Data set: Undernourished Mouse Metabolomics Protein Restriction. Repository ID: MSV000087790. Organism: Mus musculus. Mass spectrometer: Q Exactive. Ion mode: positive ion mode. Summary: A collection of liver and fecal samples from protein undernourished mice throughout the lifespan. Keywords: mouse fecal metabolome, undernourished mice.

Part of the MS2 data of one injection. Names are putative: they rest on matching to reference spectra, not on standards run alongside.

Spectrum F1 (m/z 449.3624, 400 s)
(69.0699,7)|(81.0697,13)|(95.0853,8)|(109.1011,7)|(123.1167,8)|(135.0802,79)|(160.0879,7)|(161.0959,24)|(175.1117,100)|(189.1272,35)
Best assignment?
Ion formula probably C28H49O4+. Likely class: Prenol lipids.
Assigned peaks: 189.1272: C13H17O+; 175.1117: C12H15O+; 161.0959: C11H13O+; 135.0802: C9H11O+; 123.1167: C9H15+; 109.1011: C8H13+; 95.0853: C7H11+; 81.0697: C6H9+; 69.0699: C5H9+

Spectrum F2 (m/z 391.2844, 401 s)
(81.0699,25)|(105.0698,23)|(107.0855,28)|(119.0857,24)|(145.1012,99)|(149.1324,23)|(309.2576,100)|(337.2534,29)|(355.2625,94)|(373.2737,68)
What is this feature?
[M+H]+ of 12-Ketolithocholic acid (C24H38O4); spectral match. CC(CCC(=O)O)C1CCC2C3CCC4CC(O)CCC4(C)C3CC(=O)C12C A positional isomer or stereoisomer could give the same spectrum. (Lipids and lipid-like molecules > Steroids and steroid derivatives).
Assigned peaks: 373.2737: C24H37O3+; 355.2625: C24H35O2+; 337.2534: C24H33O+; 309.2576: C23H33+; 149.1324: C11H17+; 145.1012: C11H13+; 119.0857: C9H11+; 107.0855: C8H11+; 105.0698: C8H9+; 81.0699: C6H9+

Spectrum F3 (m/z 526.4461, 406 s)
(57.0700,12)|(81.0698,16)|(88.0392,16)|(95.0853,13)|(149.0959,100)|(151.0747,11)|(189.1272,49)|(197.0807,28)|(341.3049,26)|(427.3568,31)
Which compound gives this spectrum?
The ion is best explained as C31H60NO5+.
Assigned peaks: 427.3568: C29H47O2+; 341.3049: C21H41O3+; 197.0807: C10H13O4+; 189.1272: C13H17O+; 151.0747: C9H11O2+; 149.0959: C10H13O+; 95.0853: C7H11+; 81.0698: C6H9+; 57.0700: C4H9+

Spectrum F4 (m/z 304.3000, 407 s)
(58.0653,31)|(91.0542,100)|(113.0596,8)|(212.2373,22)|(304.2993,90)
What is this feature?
Composition C21H38N+; not identified further. Likely class: Benzene and substituted derivatives.
Assigned peaks: 304.2993: precursor; 212.2373: C14H30N+; 91.0542: C7H7+; 58.0653: C3H8N+

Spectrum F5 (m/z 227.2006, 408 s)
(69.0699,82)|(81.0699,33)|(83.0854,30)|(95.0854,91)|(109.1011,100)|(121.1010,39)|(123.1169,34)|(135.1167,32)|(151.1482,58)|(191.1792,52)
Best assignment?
Likely formula C14H26O2 ([M+H]+, ion C14H27O2+).
Assigned peaks: 191.1792: C14H23+; 151.1482: C11H19+; 123.1169: C9H15+; 121.1010: C9H13+; 109.1011: C8H13+; 95.0854: C7H11+; 83.0854: C6H11+; 81.0699: C6H9+; 69.0699: C5H9+

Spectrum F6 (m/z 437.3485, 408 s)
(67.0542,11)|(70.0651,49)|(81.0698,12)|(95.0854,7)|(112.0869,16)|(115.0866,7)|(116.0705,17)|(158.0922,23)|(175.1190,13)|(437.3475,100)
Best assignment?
Likely formula C24H44N4O3 ([M+H]+, ion C24H45N4O3+). Likely class: Carboxylic acids and derivatives.
Assigned peaks: 437.3475: precursor; 175.1190: C6H15N4O2+; 158.0922: C6H12N3O2+; 116.0705: C5H10NO2+; 115.0866: C5H11N2O+; 112.0869: C5H10N3+; 95.0854: C7H11+; 81.0698: C6H9+; 70.0651: C4H8N+; 67.0542: C5H7+

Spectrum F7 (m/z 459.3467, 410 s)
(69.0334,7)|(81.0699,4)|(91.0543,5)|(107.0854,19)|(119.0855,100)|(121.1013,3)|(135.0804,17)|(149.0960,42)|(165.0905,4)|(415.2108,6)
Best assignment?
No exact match. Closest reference: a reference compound, CCC1C(O)C2C(CC(O)C3(C)C(C(C)CC(C)C(=O)O)CCC23)C2(C)CCC(O)CC12 ([M+H-2H2O]+ 415.3207), shifted by +44.0262 (+C2H4O). That gives C29H47O4+. The link is tentative.
Assigned peaks: 149.0960: C10H13O+; 135.0804: C9H11O+; 119.0855: C9H11+; 107.0854: C8H11+; 91.0543: C7H7+; 69.0334: C4H5O+

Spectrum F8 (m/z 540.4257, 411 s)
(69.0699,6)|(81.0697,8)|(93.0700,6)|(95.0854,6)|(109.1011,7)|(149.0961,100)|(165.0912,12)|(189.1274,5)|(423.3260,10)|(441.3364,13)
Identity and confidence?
Composition C31H58NO6+; not identified further. Likely class: Prenol lipids.
Assigned peaks: 441.3364: C29H45O3+; 423.3260: C29H43O2+; 189.1274: C13H17O+; 165.0912: C10H13O2+; 149.0961: C10H13O+; 109.1011: C8H13+; 95.0854: C7H11+; 93.0700: C7H9+; 81.0697: C6H9+; 69.0699: C5H9+

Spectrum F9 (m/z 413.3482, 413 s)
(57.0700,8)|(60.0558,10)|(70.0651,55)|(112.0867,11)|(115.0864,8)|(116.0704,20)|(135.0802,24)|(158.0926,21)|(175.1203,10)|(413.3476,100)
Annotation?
[M+H]+, C22H44N4O3, CCCCCCCCCCCCCCCC(=O)NC(CCCNC(=N)N)C(=O)O, C16:0 N-Acyl Arginine [level 2] Chain isomers are possible.
Assigned peaks: 413.3476: precursor; 158.0926: C6H12N3O2+; 116.0704: C5H10NO2+; 115.0864: C5H11N2O+; 112.0867: C5H10N3+; 70.0651: C4H8N+; 57.0700: C4H9+

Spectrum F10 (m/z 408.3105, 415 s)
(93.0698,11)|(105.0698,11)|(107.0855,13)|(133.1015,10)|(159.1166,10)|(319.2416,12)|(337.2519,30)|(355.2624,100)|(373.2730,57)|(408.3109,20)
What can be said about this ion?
Composition C24H42NO4+; not identified further. Likely class: Steroids and steroid derivatives.
Possible structures for C24H38O4 [M+NH4]+ (probability): Apocholic acid, CC(CCC(=O)O)C1CCC2=C3CCC4CC(O)CCC4(C)C3CC(O)C21C, p=37%; 7alpha-hydroxy-3-oxo-5beta-cholan-24-oate, CC(CCC(=O)O)C1CCC2C3C(O)CC4CC(=O)CCC4(C)C3CCC12C, p=7%; something else, p=56%
Assigned peaks: 408.3109: precursor; 373.2730: C24H37O3+; 355.2624: C24H35O2+; 337.2519: C24H33O+; 319.2416: C24H31+; 159.1166: C12H15+; 133.1015: C10H13+; 107.0855: C8H11+; 105.0698: C8H9+; 93.0698: C7H9+

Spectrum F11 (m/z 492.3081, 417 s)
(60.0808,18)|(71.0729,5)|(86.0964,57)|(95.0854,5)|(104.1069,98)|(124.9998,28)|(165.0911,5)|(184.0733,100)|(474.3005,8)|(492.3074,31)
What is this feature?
Level 3: LPC 16:2 | C24H46NO7P | [M+H]+. The chain is known only by its carbons and double bonds.
Assigned peaks: 492.3074: precursor; 184.0733: C5H15NO4P+; 165.0911: C10H13O2+; 124.9998: C2H6O4P+; 104.1069: C5H14NO+; 95.0854: C7H11+; 86.0964: C5H12N+; 60.0808: C3H10N+

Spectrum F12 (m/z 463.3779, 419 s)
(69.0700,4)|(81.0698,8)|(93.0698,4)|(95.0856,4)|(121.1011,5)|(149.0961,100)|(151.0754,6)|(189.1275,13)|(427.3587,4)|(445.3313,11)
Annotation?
Likely formula C29H50O4 ([M+H]+, ion C29H51O4+). Likely class: Prenol lipids.
Assigned peaks: 189.1275: C13H17O+; 151.0754: C9H11O2+; 149.0961: C10H13O+; 121.1011: C9H13+; 95.0856: C7H11+; 81.0698: C6H9+

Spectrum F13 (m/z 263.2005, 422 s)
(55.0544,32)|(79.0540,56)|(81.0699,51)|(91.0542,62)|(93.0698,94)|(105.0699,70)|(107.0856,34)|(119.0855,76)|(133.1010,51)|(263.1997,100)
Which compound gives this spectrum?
Composition C17H27O2+; not identified further.
Assigned peaks: 263.1997: precursor; 133.1010: C10H13+; 119.0855: C9H11+; 107.0856: C8H11+; 105.0699: C8H9+; 93.0698: C7H9+; 91.0542: C7H7+; 81.0699: C6H9+; 79.0540: C6H7+; 55.0544: C4H7+

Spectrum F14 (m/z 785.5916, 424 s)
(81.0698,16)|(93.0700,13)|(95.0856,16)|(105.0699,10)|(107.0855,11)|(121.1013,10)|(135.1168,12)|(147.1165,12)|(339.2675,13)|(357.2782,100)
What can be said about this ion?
Composition C48H81O8+; not identified further. Likely class: Steroids and steroid derivatives.
Possible structures for C24H40O4 [2M+H]+ (probability): Deoxycholic acid, CC(CCC(=O)O)C1CCC2C3CCC4CC(O)CCC4(C)C3CC(O)C12C, p=30%; ChenoDeoxyCholic acid, CC(CCC(=O)O)C1CCC2C3C(O)CC4CC(O)CCC4(C)C3CCC12C, p=4%; something else, p=66%
Assigned peaks: 357.2782: C24H37O2+; 339.2675: C24H35O+; 147.1165: C11H15+; 135.1168: C10H15+; 121.1013: C9H13+; 107.0855: C8H11+; 105.0699: C8H9+; 95.0856: C7H11+; 93.0700: C7H9+; 81.0698: C6H9+

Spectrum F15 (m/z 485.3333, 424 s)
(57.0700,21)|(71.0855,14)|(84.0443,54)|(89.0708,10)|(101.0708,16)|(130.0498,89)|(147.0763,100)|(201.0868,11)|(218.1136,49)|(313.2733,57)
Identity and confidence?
Likely formula C24H44N4O6 ([M+H]+, ion C24H45N4O6+). Likely class: Carboxylic acids and derivatives.
Possible structures for C24H44N4O6 [M+H]+ (probability): CCCCCCCCCCCCCC(=O)NCC(=O)NC(C)C(=O)NC(CCC(N)=O)C(=O)O, p=46%; something else, p=54%
Assigned peaks: 313.2733: C19H37O3+; 218.1136: C8H16N3O4+; 201.0868: C8H13N2O4+; 147.0763: C5H11N2O3+; 130.0498: C5H8NO3+; 101.0708: C4H9N2O+; 89.0708: C3H9N2O+; 84.0443: C4H6NO+; 71.0855: C5H11+; 57.0700: C4H9+

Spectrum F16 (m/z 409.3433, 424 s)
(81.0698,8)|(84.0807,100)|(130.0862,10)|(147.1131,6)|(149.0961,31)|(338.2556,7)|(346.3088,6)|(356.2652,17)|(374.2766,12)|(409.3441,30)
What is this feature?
Level 3: C24H44N2O3 | [M+H]+ | FA 18:2 amide of lysine or isomer. Class: N-acyl amide.
Assigned peaks: 409.3441: precursor; 147.1131: C6H15N2O2+; 130.0862: C6H12NO2+; 84.0807: C5H10N+; 81.0698: C6H9+

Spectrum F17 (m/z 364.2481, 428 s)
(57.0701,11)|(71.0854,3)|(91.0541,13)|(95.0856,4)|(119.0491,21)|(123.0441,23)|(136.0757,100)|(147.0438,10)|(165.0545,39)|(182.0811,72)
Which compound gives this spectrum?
[M+H]+, C21H33NO4, CCCCCCCCCCCC(=O)NC(Cc1ccc(O)cc1)C(=O)O, N-Dodecanoyl-L-Tyrosine [level 2] Chain isomers are possible. (Carboxylic acids and derivatives).
Assigned peaks: 182.0811: C9H12NO3+; 165.0545: C9H9O3+; 147.0438: C9H7O2+; 136.0757: C8H10NO+; 123.0441: C7H7O2+; 119.0491: C8H7O+; 95.0856: C7H11+; 91.0541: C7H7+; 71.0854: C5H11+; 57.0701: C4H9+

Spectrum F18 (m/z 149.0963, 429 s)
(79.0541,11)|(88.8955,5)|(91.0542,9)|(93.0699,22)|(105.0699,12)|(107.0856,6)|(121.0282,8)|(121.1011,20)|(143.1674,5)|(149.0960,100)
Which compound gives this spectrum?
Composition C10H13O+; not identified further. Possibly formed in the source.
Assigned peaks: 149.0960: precursor; 121.1011: C9H13+; 107.0856: C8H11+; 105.0699: C8H9+; 93.0699: C7H9+; 91.0542: C7H7+; 79.0541: C6H7+

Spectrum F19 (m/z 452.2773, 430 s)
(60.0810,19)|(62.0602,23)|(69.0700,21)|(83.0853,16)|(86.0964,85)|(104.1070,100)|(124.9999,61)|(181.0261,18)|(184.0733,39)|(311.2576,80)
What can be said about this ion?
Composition C21H43NO7P+; not identified further. Likely class: Glycerophospholipids.
Assigned peaks: 311.2576: C19H35O3+; 184.0733: C5H15NO4P+; 181.0261: C5H10O5P+; 124.9999: C2H6O4P+; 104.1070: C5H14NO+; 86.0964: C5H12N+; 83.0853: C6H11+; 69.0700: C5H9+; 62.0602: C2H8NO+; 60.0810: C3H10N+

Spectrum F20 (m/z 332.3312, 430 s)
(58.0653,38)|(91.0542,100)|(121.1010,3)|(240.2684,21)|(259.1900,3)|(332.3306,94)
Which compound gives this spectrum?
Composition C23H42N+; not identified further. Likely class: Benzene and substituted derivatives.
Assigned peaks: 332.3306: precursor; 240.2684: C16H34N+; 91.0542: C7H7+; 58.0653: C3H8N+

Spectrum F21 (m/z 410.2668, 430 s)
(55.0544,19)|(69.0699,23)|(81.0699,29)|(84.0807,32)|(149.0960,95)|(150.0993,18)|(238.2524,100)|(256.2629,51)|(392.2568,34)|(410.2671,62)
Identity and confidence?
Ion formula probably C19H41NO6P+.
Assigned peaks: 410.2671: precursor; 392.2568: C19H39NO5P+; 256.2629: C16H34NO+; 238.2524: C16H32N+; 149.0960: C10H13O+; 84.0807: C5H10N+; 81.0699: C6H9+; 69.0699: C5H9+; 55.0544: C4H7+

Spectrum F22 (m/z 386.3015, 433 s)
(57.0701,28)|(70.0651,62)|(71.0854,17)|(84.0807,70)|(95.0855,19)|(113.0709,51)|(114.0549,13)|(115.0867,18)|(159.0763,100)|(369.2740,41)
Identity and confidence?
Level 3: C20H39N3O4 | [M+H]+ | Citrulline-C14:0 or isomer | N(CCCC(NC(=O)CCCCCCCCCCCCC)C(=O)O)C(N)=O The spectrum does not place double bonds or branches.
Assigned peaks: 159.0763: C6H11N2O3+; 115.0867: C5H11N2O+; 114.0549: C5H8NO2+; 113.0709: C5H9N2O+; 95.0855: C7H11+; 71.0854: C5H11+; 70.0651: C4H8N+; 57.0701: C4H9+

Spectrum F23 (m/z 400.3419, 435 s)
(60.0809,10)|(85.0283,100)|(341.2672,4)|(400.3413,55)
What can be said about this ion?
Composition C23H46NO4+; not identified further. Likely class: Fatty Acyls.
Assigned peaks: 400.3413: precursor; 341.2672: C20H37O4+; 85.0283: C4H5O2+; 60.0809: C3H10N+

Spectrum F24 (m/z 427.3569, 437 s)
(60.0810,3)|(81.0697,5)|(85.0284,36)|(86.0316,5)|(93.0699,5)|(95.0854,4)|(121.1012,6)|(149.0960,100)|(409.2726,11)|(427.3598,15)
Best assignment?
Composition C29H47O2+; not identified further. Likely class: Prenol lipids.
Possible structures for C29H46O2 [M+H]+ (probability): CC(C)=CCCC(C)=CCCC(C)CCCC1(C)CCc2c(C)c(O)c(C)c(C)c2O1, p=23%; CC(C)=CCCC(C)=CCCC(C)=CCCC(C)CCc1c(C)c(O)c(C)c(C)c1O, p=14%; something else, p=63%
Assigned peaks: 427.3598: precursor; 149.0960: C10H13O+; 121.1012: C9H13+; 95.0854: C7H11+; 93.0699: C7H9+; 85.0284: C4H5O2+; 81.0697: C6H9+

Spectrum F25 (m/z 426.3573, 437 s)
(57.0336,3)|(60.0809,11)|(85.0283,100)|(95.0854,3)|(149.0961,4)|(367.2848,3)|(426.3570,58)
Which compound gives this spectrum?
Composition C25H48NO4+; not identified further. Likely class: Fatty Acyls.
Assigned peaks: 426.3570: precursor; 149.0961: C10H13O+; 85.0283: C4H5O2+; 60.0809: C3H10N+

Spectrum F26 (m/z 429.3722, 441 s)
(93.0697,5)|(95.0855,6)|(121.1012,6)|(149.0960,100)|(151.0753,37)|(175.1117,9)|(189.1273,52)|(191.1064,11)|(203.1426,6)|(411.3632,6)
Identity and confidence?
Composition C29H49O2+; not identified further. Likely class: Prenol lipids.
Assigned peaks: 411.3632: C29H47O+; 203.1426: C14H19O+; 191.1064: C12H15O2+; 189.1273: C13H17O+; 175.1117: C12H15O+; 151.0753: C9H11O2+; 149.0960: C10H13O+; 121.1012: C9H13+; 95.0855: C7H11+; 93.0697: C7H9+

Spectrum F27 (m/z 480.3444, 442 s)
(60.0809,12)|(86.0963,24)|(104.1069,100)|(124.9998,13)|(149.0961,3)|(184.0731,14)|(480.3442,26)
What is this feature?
Composition C24H51NO6P+; not identified further. Likely class: Glycerophospholipids.
Assigned peaks: 480.3442: precursor; 184.0731: C5H15NO4P+; 124.9998: C2H6O4P+; 104.1069: C5H14NO+; 86.0963: C5H12N+; 60.0809: C3H10N+

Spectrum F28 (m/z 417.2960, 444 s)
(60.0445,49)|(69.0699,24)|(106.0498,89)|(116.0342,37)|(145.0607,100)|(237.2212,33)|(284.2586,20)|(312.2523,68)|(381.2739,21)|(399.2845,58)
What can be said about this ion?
Likely formula C21H40N2O6 ([M+H]+, ion C21H41N2O6+). Likely class: Carboxylic acids and derivatives.
Possible structures for C21H40N2O6 [M+H]+ (probability): CCCCCCCCCCCCCC(O)CC(=O)NCC(=O)NC(CO)C(=O)O (in silico), p=15%; CC(C)CCCCCCCCCCC(O)CC(=O)NCC(=O)NC(CO)C(=O)O (in silico), p=6%; something else, p=79%
Assigned peaks: 399.2845: C21H39N2O5+; 381.2739: C21H37N2O4+; 312.2523: C18H34NO3+; 284.2586: C17H34NO2+; 237.2212: C16H29O+; 145.0607: C5H9N2O3+; 116.0342: C4H6NO3+; 106.0498: C3H8NO3+; 69.0699: C5H9+; 60.0445: C2H6NO+

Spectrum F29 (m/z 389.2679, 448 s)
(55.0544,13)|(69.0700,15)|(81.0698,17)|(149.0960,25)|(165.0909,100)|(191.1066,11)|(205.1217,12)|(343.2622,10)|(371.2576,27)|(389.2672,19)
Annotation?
Composition C24H37O4+; not identified further.
Assigned peaks: 389.2672: precursor; 371.2576: C24H35O3+; 343.2622: C23H35O2+; 205.1217: C13H17O2+; 191.1066: C12H15O2+; 165.0909: C10H13O2+; 149.0960: C10H13O+; 81.0698: C6H9+; 69.0700: C5H9+; 55.0544: C4H7+

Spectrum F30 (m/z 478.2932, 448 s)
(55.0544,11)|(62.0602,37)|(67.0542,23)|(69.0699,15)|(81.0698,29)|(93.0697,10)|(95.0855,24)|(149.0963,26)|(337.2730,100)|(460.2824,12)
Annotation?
[M+H]+ of LPE 18:2, C23H44NO7P (rule-based lipid annotation). The chain is known only by its carbons and double bonds.
Assigned peaks: 460.2824: C23H43NO6P+; 337.2730: C21H37O3+; 149.0963: C10H13O+; 95.0855: C7H11+; 93.0697: C7H9+; 81.0698: C6H9+; 69.0699: C5H9+; 67.0542: C5H7+; 62.0602: C2H8NO+; 55.0544: C4H7+
